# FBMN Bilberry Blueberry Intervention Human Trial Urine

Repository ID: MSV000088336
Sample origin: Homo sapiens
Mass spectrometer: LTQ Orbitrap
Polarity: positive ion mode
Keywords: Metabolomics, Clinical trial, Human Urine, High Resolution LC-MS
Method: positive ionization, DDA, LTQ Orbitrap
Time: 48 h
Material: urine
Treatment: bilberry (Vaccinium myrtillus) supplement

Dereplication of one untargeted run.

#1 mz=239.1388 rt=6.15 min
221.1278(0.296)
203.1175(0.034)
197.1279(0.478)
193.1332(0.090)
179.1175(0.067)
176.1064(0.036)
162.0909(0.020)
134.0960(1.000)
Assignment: Assigned ions: 221.1278 C12H17N2O2+, 197.1279 C10H17N2O2+, 134.0960 C9H12N+. C12H19N2O3+; most likely C12H18N2O3 as [M+H]+. No structure assigned. Likely class: Carboxylic acids and derivatives. Confidence 0.93.
Possible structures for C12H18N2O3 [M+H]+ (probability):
- CC(=O)NC(CCCCn1cccc1)C(=O)O (in silico) (0.18)
- other (0.82)

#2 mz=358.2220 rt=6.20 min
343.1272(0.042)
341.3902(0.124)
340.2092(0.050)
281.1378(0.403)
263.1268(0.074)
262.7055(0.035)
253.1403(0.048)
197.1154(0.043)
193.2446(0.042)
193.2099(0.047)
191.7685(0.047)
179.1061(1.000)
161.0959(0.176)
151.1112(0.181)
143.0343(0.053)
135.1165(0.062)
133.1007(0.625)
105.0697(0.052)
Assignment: Fragment formulas: 281.1378 C15H21O5+, 179.1061 C11H15O2+, 151.1112 C10H15O+, 133.1007 C10H13+. C18H32NO6+; most likely C18H28O6 as [M+NH4]+. No structure assigned. Confidence 0.76.

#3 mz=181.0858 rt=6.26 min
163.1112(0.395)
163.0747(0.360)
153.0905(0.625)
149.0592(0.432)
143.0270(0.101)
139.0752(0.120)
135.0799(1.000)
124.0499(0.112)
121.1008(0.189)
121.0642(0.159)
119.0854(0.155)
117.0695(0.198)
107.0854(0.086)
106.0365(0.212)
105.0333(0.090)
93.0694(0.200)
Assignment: Main product ions: 163.0747 C10H11O2+, 153.0905 C9H13O2+, 149.0592 C9H9O2+, 135.0799 C9H11O+. C10H13O3+; most likely C10H12O3 as [M+H]+. No structure assigned. Confidence 0.85.

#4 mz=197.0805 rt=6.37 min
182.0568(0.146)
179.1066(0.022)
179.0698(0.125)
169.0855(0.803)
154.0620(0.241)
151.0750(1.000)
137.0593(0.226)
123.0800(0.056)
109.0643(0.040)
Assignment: Peaks explained: 179.0698 C10H11O3+, 169.0855 C9H13O3+, 151.0750 C9H11O2+, 137.0593 C8H9O2+. C10H13O4+; most likely C10H12O4 as [M+H]+. No structure assigned. Confidence 0.96.
Possible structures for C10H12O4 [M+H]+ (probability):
- 2,6-dimethoxy-3,5-dimethylcyclohexa-2,5-diene-1,4-dione, COC1=C(C)C(=O)C(C)=C(OC)C1=O (0.07)
- Aurantiogliocladin, COC1=C(OC)C(=O)C(C)=C(C)C1=O (0.05)
- 4,5-dimethoxy-3,6-dimethylcyclohexa-3,5-diene-1,2-dione, COC1=C(C)C(=O)C(=O)C(C)=C1OC (0.04)
- other (0.84)

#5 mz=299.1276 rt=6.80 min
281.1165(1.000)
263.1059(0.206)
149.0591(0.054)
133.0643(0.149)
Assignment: Peaks explained: 281.1165 C18H17O3+, 263.1059 C18H15O2+, 149.0591 C9H9O2+, 133.0643 C9H9O+. The ion is C18H19O4+. Confidence 1.00.

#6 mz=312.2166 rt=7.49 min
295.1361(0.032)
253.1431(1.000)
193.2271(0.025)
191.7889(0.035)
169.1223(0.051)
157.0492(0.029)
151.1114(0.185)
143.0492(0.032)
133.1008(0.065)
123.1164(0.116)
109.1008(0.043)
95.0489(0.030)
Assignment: Fragment formulas: 253.1431 C14H21O4+, 151.1114 C10H15O+, 133.1008 C10H13+, 123.1164 C9H15+. The ion is C17H30NO4+. Likely class: Fatty Acyls. Confidence 0.98.

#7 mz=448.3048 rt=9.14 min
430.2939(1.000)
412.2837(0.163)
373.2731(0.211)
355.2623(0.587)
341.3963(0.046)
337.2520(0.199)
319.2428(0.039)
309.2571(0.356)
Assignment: Fragment formulas: 430.2939 C26H40NO4+, 355.2623 C24H35O2+, 309.2571 C23H33+. The ion is C26H42NO5+. Likely class: Steroids and steroid derivatives. Confidence 1.00.

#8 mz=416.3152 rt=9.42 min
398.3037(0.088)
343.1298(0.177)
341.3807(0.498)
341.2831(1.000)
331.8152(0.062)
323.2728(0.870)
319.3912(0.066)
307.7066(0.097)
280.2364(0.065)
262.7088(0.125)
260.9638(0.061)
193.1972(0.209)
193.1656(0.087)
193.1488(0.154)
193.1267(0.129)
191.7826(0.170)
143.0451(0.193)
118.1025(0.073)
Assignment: Fragments: 398.3037 C26H40NO2+, 341.2831 C24H37O+, 323.2728 C24H35+. The ion is C26H42NO3+. Likely class: Steroids and steroid derivatives. Confidence 0.99.
